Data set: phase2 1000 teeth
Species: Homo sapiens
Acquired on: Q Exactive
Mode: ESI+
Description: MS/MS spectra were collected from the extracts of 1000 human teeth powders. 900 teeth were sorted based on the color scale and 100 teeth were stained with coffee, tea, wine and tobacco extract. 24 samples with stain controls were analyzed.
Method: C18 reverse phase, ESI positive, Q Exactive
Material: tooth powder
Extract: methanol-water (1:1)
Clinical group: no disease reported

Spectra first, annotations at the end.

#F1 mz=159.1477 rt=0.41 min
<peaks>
* 86.059	135 = C4H8NO+ (C4H11N lost)
* 86.096	999 = C5H12N+ (C3H7NO lost)
* 100.075	259 = C5H10NO+ (C3H9N lost)
* 103.122	47 = C5H15N2+ (C3H4O lost)
* 114.054	52
* 142.121	952 = C8H16NO+ (NH3 lost)
* 159.148	544 = C8H19N2O+ (precursor)
</peaks>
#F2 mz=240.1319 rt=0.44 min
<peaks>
* 84.044	41 = C4H6NO+
* 84.080	82 = C5H10N+
* 86.059	999 = C4H8NO+
* 127.085	998 = C6H11N2O+
* 129.101	104 = C6H13N2O+
* 136.074	78 = C8H10NO+
* 137.078	139
* 143.080	383 = C6H11N2O2+ (C5H7NO lost)
* 155.080	62 = C7H11N2O2+ (C4H7NO lost)
* 166.057	49
* 171.075	492 = C7H11N2O3+ (C4H7N lost)
* 181.095	68 = C9H13N2O2+ (C2H5NO lost)
* 183.084	43
* 195.111	41 = C10H15N2O2+ (CH3NO lost)
* 208.056	62
* 222.122	47 = C11H16N3O2+ (H2O lost)
* 223.105	86 = C11H15N2O3+ (NH3 lost)
* 240.132	606 = C11H18N3O3+ (precursor)
</peaks>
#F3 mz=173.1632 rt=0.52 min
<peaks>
* 86.096	999 = C5H12N+ (C4H9NO lost)
* 100.075	136 = C5H10NO+ (C4H11N lost)
* 103.122	72 = C5H15N2+ (C4H6O lost)
* 114.090	105 = C6H12NO+ (C3H9N lost)
* 116.070	97
* 156.137	522 = C9H18NO+ (NH3 lost)
* 173.163	521 = C9H21N2O+ (precursor)
</peaks>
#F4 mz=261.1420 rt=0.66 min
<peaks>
* 84.044	591 = C4H6NO+
* 86.096	810 = C5H12N+
* 102.054	134 = C4H8NO2+
* 129.065	93 = C5H9N2O2+
* 132.101	815 = C6H14NO2+
* 141.064	89 = C6H9N2O2+
* 197.127	999 = C10H17N2O2+ (CH2O2 + H2O lost)
* 225.121	94 = C11H17N2O3+ (2 H2O lost)
* 243.132	719 = C11H19N2O4+ (H2O lost)
</peaks>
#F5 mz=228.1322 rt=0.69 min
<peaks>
* 84.044	46 = C4H6NO+
* 86.096	184 = C5H12N+
* 115.086	500 = C5H11N2O+
* 129.101	999 = C6H13N2O+ (C4H5NO2 lost)
* 141.101	63 = C7H13N2O+ (C3H5NO2 lost)
* 169.096	82 = C8H13N2O2+ (C2H5NO lost)
* 183.111	173 = C9H15N2O2+ (CH3NO lost)
* 183.147	87
* 210.122	122 = C10H16N3O2+ (H2O lost)
* 211.106	190 = C10H15N2O3+ (NH3 lost)
</peaks>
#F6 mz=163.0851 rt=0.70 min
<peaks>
* 145.075	652 = C9H9N2+ (H2O lost)
* 146.059	999 = C9H8NO+ (NH3 lost)
* 163.085	271 = C9H11N2O+ (precursor)
</peaks>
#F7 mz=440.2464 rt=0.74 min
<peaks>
* 86.059	62 = C4H8NO+
* 115.086	51 = C5H11N2O+
* 127.085	567 = C6H11N2O+
* 155.080	699 = C7H11N2O2+
* 167.080	54 = C8H11N2O2+
* 169.132	874 = C9H17N2O+
* 183.148	87 = C10H19N2O+
* 187.106	768 = C8H15N2O3+
* 197.127	283 = C10H17N2O2+
* 226.117	53 = C10H16N3O3+
* 227.101	60 = C10H15N2O4+
* 244.127	999 = C10H18N3O4+
* 254.147	210 = C12H20N3O3+
* 343.195	43 = C15H27N4O5+ (C5H7NO lost)
* 353.179	250 = C16H25N4O5+ (C4H9NO lost)
* 422.237	47 = C20H32N5O5+ (H2O lost)
* 440.247	644 = C20H34N5O6+ (precursor)
</peaks>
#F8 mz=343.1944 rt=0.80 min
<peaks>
* 86.096	368 = C5H12N+
* 115.085	49 = C5H11N2O+
* 127.085	945 = C6H11N2O+
* 155.080	999 = C7H11N2O2+
* 169.132	86 = C9H17N2O+
* 173.090	386 = C7H13N2O3+
* 183.147	55 = C10H19N2O+
* 184.106	64 = C8H14N3O2+
* 189.122	44 = C8H17N2O3+
* 197.126	41 = C10H17N2O2+
* 230.111	117 = C9H16N3O4+
* 240.168	120 = C12H22N3O2+
* 268.163	140 = C13H22N3O3+ (C2H5NO2 lost)
* 286.173	43 = C13H24N3O4+ (C2H3NO lost)
</peaks>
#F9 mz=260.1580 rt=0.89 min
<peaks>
* 86.096	999 = C5H12N+
* 101.070	243 = C4H9N2O+
* 127.085	74 = C6H11N2O+
* 129.065	385 = C5H9N2O2+
* 132.101	920 = C6H14NO2+
* 143.117	512 = C7H15N2O+
* 171.111	77 = C8H15N2O2+ (C3H7NO2 lost)
* 189.122	833 = C8H17N2O3+ (C3H5NO lost)
* 215.136	69 = C10H19N2O3+ (CH3NO lost)
</peaks>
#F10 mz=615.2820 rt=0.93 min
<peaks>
* 87.055	80 = C3H7N2O+
* 112.086	143 = C5H10N3+
* 113.070	27 = C5H9N2O+
* 115.049	196 = C4H7N2O2+
* 115.086	147 = C5H11N2O+
* 136.074	271 = C8H10NO+
* 140.080	51 = C6H10N3O+
* 152.080	24 = C7H10N3O+
* 158.091	19 = C6H12N3O2+
* 171.075	28 = C7H11N2O3+
* 182.079	22 = C9H12NO3+
* 197.102	98 = C8H13N4O2+
* 209.102	37 = C9H13N4O2+
* 226.128	36 = C9H16N5O2+
* 243.154	50 = C9H19N6O2+
* 254.123	157 = C10H16N5O3+
* 271.149	148 = C10H19N6O3+
* 275.147	55
* 289.159	101 = C10H21N6O4+
* 321.152	30 = C14H25O8+
* 345.142	30
* 389.189	24
* 406.215	23
* 417.183	33 = C19H25N6O5+
* 434.210	19 = C19H28N7O5+
* 452.221	121 = C19H30N7O6+
* 580.245	19 = C28H34N7O7+ (H2O + NH3 lost)
* 615.283	999 = C28H39N8O8+ (precursor)
</peaks>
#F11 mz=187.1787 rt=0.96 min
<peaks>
* 85.064	70 = C5H9O+
* 86.096	999 = C5H12N+
* 103.122	93 = C5H15N2+ (C5H8O lost)
* 114.090	59 = C6H12NO+ (C4H11N lost)
* 118.064	62
* 170.095	58
* 170.152	468 = C10H20NO+ (NH3 lost)
* 187.178	567 = C10H23N2O+ (precursor)
</peaks>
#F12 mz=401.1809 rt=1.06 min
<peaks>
* 104.052	76 = C4H10NS+
* 116.070	520 = C5H10NO2+
* 127.085	157 = C6H11N2O+
* 153.101	999 = C8H13N2O+
* 155.080	163 = C7H11N2O2+
* 173.091	739 = C7H13N2O3+
* 199.052	89
* 201.104	736 = C9H17N2OS+
* 229.098	424 = C10H17N2O2S+
* 247.109	352 = C10H19N2O3S+
* 286.119	202 = C12H20N3O3S+
* 304.129	244 = C12H22N3O4S+ (C5H7NO lost)
* 314.114	98 = C13H20N3O4S+ (C4H9NO lost)
* 401.180	345 = C17H29N4O5S+ (precursor)
</peaks>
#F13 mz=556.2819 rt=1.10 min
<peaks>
* 112.086	73 = C5H10N3+
* 113.070	25 = C5H9N2O+
* 115.085	69 = C5H11N2O+
* 116.069	23 = C5H10NO2+
* 120.080	396 = C8H10N+
* 136.074	517 = C8H10NO+
* 158.091	33 = C6H12N3O2+
* 175.117	115 = C6H15N4O2+
* 186.122	33 = C8H16N3O2+
* 187.106	41 = C8H15N2O3+
* 206.090	38 = C10H12N3O2+
* 229.127	135 = C9H17N4O3+
* 246.154	27 = C9H20N5O3+
* 283.141	226 = C17H19N2O2+
* 303.142	60 = C15H19N4O3+
* 311.136	45 = C18H19N2O3+
* 392.189	33 = C18H26N5O5+
* 450.209	31 = C24H28N5O4+
* 467.236	39 = C24H31N6O4+ (C3H7NO2 lost)
* 485.246	240 = C24H33N6O5+ (C3H5NO lost)
* 556.283	999 = C27H38N7O6+ (precursor)
</peaks>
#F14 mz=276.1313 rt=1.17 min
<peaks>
* 84.044	198 = C4H6NO+
* 120.080	999 = C8H10N+
* 186.090	123 = C12H12NO+ (C2H6N2O2 lost)
* 231.111	666 = C13H15N2O2+ (CH3NO lost)
* 259.105	660 = C14H15N2O3+ (NH3 lost)
* 276.130	89 = C14H18N3O3+ (precursor)
</peaks>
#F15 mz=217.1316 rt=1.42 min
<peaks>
* 76.039	68
* 84.044	42 = C4H6NO+
* 84.080	374 = C5H10N+
* 86.096	125 = C5H12N+
* 88.111	59
* 114.090	121 = C6H12NO+
* 118.085	18
* 120.080	16 = C8H10N+ (C5H7NO lost)
* 144.079	18 = C10H10N+ (C3H7NO lost)
* 148.074	63 = C9H10NO+ (C4H7N lost)
* 171.155	42
* 172.075	20
* 189.100	17 = C11H13N2O+ (C2H4 lost)
* 199.085	18
* 199.142	80
* 200.104	17 = C13H14NO+ (NH3 lost)
* 217.131	999 = C13H17N2O+ (precursor)
</peaks>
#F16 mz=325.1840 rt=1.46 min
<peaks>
* 98.059	169 = C5H8NO+
* 126.054	190 = C6H8NO2+
* 129.101	999 = C6H13N2O+
* 153.101	145 = C8H13N2O+
* 169.096	186 = C8H13N2O2+
* 179.080	116 = C9H11N2O2+
* 197.090	268 = C9H13N2O3+
* 210.122	66 = C10H16N3O2+
* 254.111	99 = C11H16N3O4+ (C4H9N lost)
* 307.173	71 = C15H23N4O3+ (H2O lost)
* 325.184	40 = C15H25N4O4+ (precursor)
</peaks>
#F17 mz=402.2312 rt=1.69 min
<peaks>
* 84.044	81 = C4H6NO+
* 84.080	125 = C5H10N+
* 86.059	272 = C4H8NO+
* 86.096	999 = C5H12N+
* 110.070	452 = C5H8N3+
* 115.086	129 = C5H11N2O+
* 116.070	137 = C5H10NO2+
* 120.080	203 = C8H10N+
* 127.085	83 = C6H11N2O+
* 129.101	817 = C6H13N2O+
* 132.064	126 = C5H10NO3+
* 136.074	135 = C8H10NO+
* 143.117	942 = C7H15N2O+
* 155.080	88 = C7H11N2O2+
* 157.096	417 = C7H13N2O2+
* 171.075	86 = C7H11N2O3+
* 171.111	566 = C8H15N2O2+
* 189.122	100 = C8H17N2O3+
* 197.163	105 = C11H21N2O+
* 214.117	472 = C9H16N3O3+
* 225.158	100 = C12H21N2O2+
* 235.116	78 = C10H19O6+
* 246.142	132 = C10H20N3O4+
* 255.143	88 = C11H19N4O3+
* 285.130	132 = C14H21O6+
* 299.204	407 = C14H27N4O3+
* 327.199	162 = C15H27N4O4+ (C2H5NO2 lost)
* 384.219	101 = C17H30N5O5+ (H2O lost)
</peaks>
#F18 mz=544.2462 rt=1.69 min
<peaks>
* 86.059	147 = C4H8NO+
* 86.096	77 = C5H12N+
* 112.086	195 = C5H10N3+
* 115.085	211 = C5H11N2O+
* 136.074	553 = C8H10NO+
* 140.080	129 = C6H10N3O+
* 141.065	101 = C6H9N2O2+
* 155.079	69 = C7H11N2O2+
* 157.107	67 = C6H13N4O+
* 171.075	54 = C7H11N2O3+
* 175.117	60 = C6H15N4O2+
* 183.086	206 = C7H11N4O2+
* 189.085	84 = C7H13N2O4+
* 200.113	206 = C7H14N5O2+
* 218.123	67 = C7H16N5O3+
* 259.105	117 = C14H15N2O3+
* 275.148	172 = C14H19N4O2+
* 301.126	252
* 321.153	100 = C15H21N4O4+
* 338.179	150 = C15H24N5O4+
* 345.142	85 = C18H21N2O5+
* 364.158	296 = C16H22N5O5+
* 381.185	116 = C16H25N6O5+
* 464.188	55 = C24H26N5O5+ (CH8N2O2 lost)
* 484.213	74 = C24H30N5O6+ (CH4N2O lost)
* 501.241	313 = C24H33N6O6+ (HNCO lost)
* 527.220	354 = C25H31N6O7+ (NH3 lost)
* 544.243	999 = C25H34N7O7+ (precursor)
</peaks>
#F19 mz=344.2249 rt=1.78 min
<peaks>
* 84.080	64
* 86.059	117
* 86.096	222
* 89.059	999 = C4H9O2+
* 110.070	68
* 116.070	96
* 120.080	170
* 129.101	65
* 133.085	783 = C6H13O3+
* 136.075	44
* 177.111	189 = C8H17O4+
* 197.127	43
* 227.112	50
* 283.172	47 = C12H27O7+ (C2H7NO lost)
* 327.198	397 = C14H31O8+ (NH3 lost)
</peaks>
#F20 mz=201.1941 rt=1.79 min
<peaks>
* 81.069	162 = C6H9+
* 86.096	999 = C5H12N+
* 99.080	47 = C6H11O+
* 103.122	104 = C5H15N2+ (C6H10O lost)
* 128.106	57 = C7H14NO+ (C4H11N lost)
* 184.168	462 = C11H22NO+ (NH3 lost)
* 201.194	835 = C11H25N2O+ (precursor)
</peaks>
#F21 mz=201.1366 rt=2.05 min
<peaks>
* 86.096	56 = C5H12N+
* 130.064	48 = C9H8N+ (C4H9N lost)
* 156.080	145 = C11H10N+ (C2H7N lost)
* 184.110	999 = C13H14N+ (NH3 lost)
* 201.137	382 = C13H17N2+ (precursor)
</peaks>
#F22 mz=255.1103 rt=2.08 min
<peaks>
* 145.075	96 = C9H9N2+
* 185.106	101 = C12H13N2+ (C3H2O2 lost)
* 192.079	24 = C14H10N+ (CH5NO2 lost)
* 220.074	58 = C15H10NO+ (H2O + NH3 lost)
* 237.101	19 = C15H13N2O+ (H2O lost)
* 238.084	85 = C15H12NO2+ (NH3 lost)
* 240.087	372 = C14H12N2O2+•
* 255.110	999 = C15H15N2O2+ (precursor)
</peaks>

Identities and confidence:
F1 (159.1477): [M+H]+ of C8H18N2O: C3:0 Cadaverine, CCC(=O)NCCCCCN. Class: Carboxylic acids and derivatives.
Structure candidates for C8H18N2O [M+H]+, most likely first: C3:0 Cadaverine, CCC(=O)NCCCCCN 0.95; something else 0.05
F2 (240.1319): Composition C11H18N3O3+; not identified further.
F3 (173.1632): Ion C9H21N2O+, likely [M+H]+ of C9H20N2O; structure open.
Structure candidates for C9H20N2O [M+H]+, most likely first: N-(5-aminopentyl)butanamide, CCCC(=O)NCCCCCN (in silico) 0.11; N-(5-aminopentyl)-2-methylpropanamide, CC(C)C(=O)NCCCCCN 0.05; something else 0.84
F4 (261.1420): Ion C11H21N2O5+, likely [M+H]+ of C11H20N2O5; structure open. Class: Carboxylic acids and derivatives.
Structure candidates for C11H20N2O5 [M+H]+, most likely first: Glu-Leu, CC(C)CC(NC(=O)C(N)CCC(=O)O)C(=O)O 0.50; glutamylisoleucine, CCC(C)C(NC(=O)C(N)CCC(=O)O)C(=O)O 0.04; something else 0.46
F5 (228.1322): Composition C10H18N3O3+; not identified further.
Structure candidates for C10H17N3O3 [M+H]+, most likely first: CC(C)CC1NC(=O)C(CC(N)=O)NC1=O 0.11; Cordycedipeptide A, CCC(C)C1NC(=O)C(CC(N)=O)NC1=O 0.04; something else 0.85
F6 (163.0851): Composition C9H11N2O+; not identified further.
F7 (440.2464): Ion C20H34N5O6+, likely [M+H]+ of C20H33N5O6; structure open.
Structure candidates for C20H33N5O6 [M+H]+, most likely first: CC(NC(=O)C1CCCN1C(=O)CNC(=O)C(NC(=O)C1CCCN1)C(C)C)C(=O)O (in silico) 0.20; something else 0.80
F8 (343.1944): Ion C15H27N4O5+, likely [M+H]+ of C15H26N4O5; structure open. Class: Polypeptides.
Structure candidates for C15H26N4O5 [M+H]+, most likely first: CC(C)CC(NC(=O)C1CCCN1C(=O)CN)C(=O)NCC(=O)O (in silico) 0.11; something else 0.89
F9 (260.1580): Ion C11H22N3O4+, likely [M+H]+ of C11H21N3O4; structure open. Class: Polypeptides.
Structure candidates for C11H21N3O4 [M+H]+, most likely first: Ala-Gly-Leu, CC(C)CC(NC(=O)CNC(=O)C(C)N)C(=O)O 0.45; Ala-Gly-Ile, CCC(C)C(NC(=O)CNC(=O)C(C)N)C(=O)O 0.07; something else 0.48
F10 (615.2820): Ion C28H39N8O8+, likely [M+H]+ of C28H38N8O8; structure open.
F11 (187.1787): Ion C10H23N2O+, likely [M+H]+ of C10H22N2O; structure open.
Structure candidates for C10H22N2O [M+H]+, most likely first: C5:0 Cadaverine, CCCCC(=O)NCCCCCN (in silico) 0.06; N-(5-aminopentyl)-3-methylbutanamide, CC(C)CC(=O)NCCCCCN (in silico) 0.05; something else 0.89
F12 (401.1809): Ion C17H29N4O5S+, likely [M+H]+ of C17H28N4O5S; structure open.
Structure candidates for C17H28N4O5S [M+H]+, most likely first: CSCCC(NC(=O)C1CCCN1)C(=O)NCC(=O)N1CCCC1C(=O)O (in silico) 0.25; something else 0.75
F13 (556.2819): Ion C27H38N7O6+, likely [M+H]+ of C27H37N7O6; structure open.
Structure candidates for C27H37N7O6 [M+H]+, most likely first: CC(NC(=O)C(CCCNC(=N)N)NC(=O)C(Cc1ccc(O)cc1)NC(=O)C(N)Cc1ccccc1)C(=O)O (in silico) 0.18; something else 0.82
F14 (276.1313): Composition C14H18N3O3+; not identified further.
Structure candidates for C14H17N3O3 [M+H]+, most likely first: Cyclo(S-Phe-S-Gln), NC(=O)CCC1NC(=O)C(Cc2ccccc2)NC1=O 0.30; something else 0.70
F15 (217.1316): Ion C13H17N2O+, likely [M+H]+ of C13H16N2O; structure open.
Structure candidates for C13H16N2O [M+H]+, most likely first: 1-(4-piperidinyl)-1,3-dihydro-2h-indol-2-one, O=C1Cc2ccccc2N1C1CCNCC1 0.16; 2-piperidin-3-yloxy-1H-indole, c1ccc2[nH]c(OC3CCCNC3)cc2c1 0.05; something else 0.79
F16 (325.1840): Ion C15H25N4O4+, likely [M+H]+ of C15H24N4O4; structure open.
Structure candidates for C15H24N4O4 [M+H]+, most likely first: CC(NC(=O)C1CCCN1C=O)C(=O)NCC(=O)N1CCCC1 (in silico) 0.16; something else 0.84
F17 (402.2312): Ion C17H32N5O6+, likely [M+H]+ of C17H31N5O6; structure open.
F18 (544.2462): Ion C25H34N7O7+, likely [M+H]+ of C25H33N7O7; structure open. Class: Polypeptides.
Structure candidates for C25H33N7O7 [M+H]+, most likely first: N=C(N)NCCCC(NC(N)=O)C(=O)NC(Cc1ccc(O)cc1)C(=O)NC(Cc1ccc(O)cc1)C(=O)O (in silico) 0.15; something else 0.85
F19 (344.2249): Composition C14H34NO8+; not identified further.
F20 (201.1941): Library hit: CCCCCC(=O)NCCCCCN; C11H24N2O; [M+H]+.
F21 (201.1366): Ion C13H17N2+, likely [M+H]+ of C13H16N2; structure open.
Structure candidates for C13H16N2 [M+H]+, most likely first: 3-piperidin-2-yl-1H-indole, c1ccc2c(C3CCCCN3)c[nH]c2c1 0.06; 1-(1H-indol-3-yl)cyclopentan-1-amine, NC1(c2c[nH]c3ccccc23)CCCC1 0.04; something else 0.90
F22 (255.1103): Ion C15H15N2O2+, likely [M+H]+ of C15H14N2O2; structure open.
